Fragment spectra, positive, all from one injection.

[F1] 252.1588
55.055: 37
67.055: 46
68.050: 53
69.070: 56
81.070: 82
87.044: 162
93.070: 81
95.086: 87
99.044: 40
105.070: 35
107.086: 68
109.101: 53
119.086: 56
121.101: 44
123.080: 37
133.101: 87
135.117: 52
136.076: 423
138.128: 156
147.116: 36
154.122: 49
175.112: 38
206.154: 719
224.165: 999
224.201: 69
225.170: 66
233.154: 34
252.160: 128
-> Ion formula C14H22NO3+; adduct and structure open. RT = 4.8 min.
Peaks:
  67.055: C5H7+
  68.050: C4H6N+
  69.070: C5H9+
  81.070: C6H9+
  87.044: C4H7O2+
  93.070: C7H9+
  95.086: C7H11+
  99.044: C5H7O2+
  107.086: C8H11+
  109.101: C8H13+
  119.086: C9H11+
  121.101: C9H13+
  133.101: C10H13+
  135.117: C10H15+
  136.076: C8H10NO+
  138.128: C9H16N+
  154.122: C9H16NO+ loss of C5H6O2
  206.154: C13H20NO+ loss of CH2O2
  224.165: C13H22NO2+ loss of CO
  252.160: C14H22NO3+ precursor

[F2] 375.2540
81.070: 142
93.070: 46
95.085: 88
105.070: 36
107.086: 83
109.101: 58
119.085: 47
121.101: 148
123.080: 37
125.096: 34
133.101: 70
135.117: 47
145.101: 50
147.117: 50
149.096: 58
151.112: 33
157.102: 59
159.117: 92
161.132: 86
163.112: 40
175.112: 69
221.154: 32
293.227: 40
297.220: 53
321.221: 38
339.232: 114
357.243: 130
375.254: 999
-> C23H35O4+; most likely C23H34O4 as [M+H]+. No structure assigned. RT = 4.8 min.
Peaks:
  81.070: C6H9+
  93.070: C7H9+
  95.085: C7H11+
  105.070: C8H9+
  107.086: C8H11+
  109.101: C8H13+
  119.085: C9H11+
  121.101: C9H13+
  123.080: C8H11O+
  125.096: C8H13O+
  133.101: C10H13+
  135.117: C10H15+
  145.101: C11H13+
  147.117: C11H15+
  149.096: C10H13O+
  151.112: C10H15O+
  157.102: C12H13+
  159.117: C12H15+
  161.132: C12H17+
  163.112: C11H15O+
  175.112: C12H15O+
  221.154: C14H21O2+
  293.227: C22H29+ loss of CH6O4
  297.220: C21H29O+ loss of C2H6O3
  321.221: C23H29O+ loss of 3 H2O
  339.232: C23H31O2+ loss of 2 H2O
  357.243: C23H33O3+ loss of H2O
  375.254: C23H35O4+ precursor

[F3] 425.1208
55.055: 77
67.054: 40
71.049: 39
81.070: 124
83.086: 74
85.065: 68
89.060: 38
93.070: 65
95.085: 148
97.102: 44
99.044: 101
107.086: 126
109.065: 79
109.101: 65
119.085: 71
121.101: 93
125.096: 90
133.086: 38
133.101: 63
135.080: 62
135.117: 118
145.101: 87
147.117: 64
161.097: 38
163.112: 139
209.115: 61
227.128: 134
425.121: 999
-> C21H22NaO8+ fits the precursor and fragments; [M+Na]+ of C21H22O8. Structure not assigned. RT = 4.8 min.
Peaks:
  55.055: C4H7+
  67.054: C5H7+
  71.049: C4H7O+
  81.070: C6H9+
  83.086: C6H11+
  85.065: C5H9O+
  89.060: C4H9O2+
  93.070: C7H9+
  95.085: C7H11+
  97.102: C7H13+
  99.044: C5H7O2+
  107.086: C8H11+
  109.065: C7H9O+
  109.101: C8H13+
  119.085: C9H11+
  121.101: C9H13+
  125.096: C8H13O+
  133.086: C6H13O3+
  133.101: C10H13+
  135.080: C9H11O+
  135.117: C10H15+
  145.101: C11H13+
  147.117: C11H15+
  161.097: C11H13O+
  163.112: C11H15O+
  425.121: C21H22NaO8+ precursor

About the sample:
Organism: Homo sapiens
Mass spectrometer: Q Exactive
Run details: dose: 1 mg feces; method: C18 RP-UHPLC Q Exactive positive; material: feces
Project: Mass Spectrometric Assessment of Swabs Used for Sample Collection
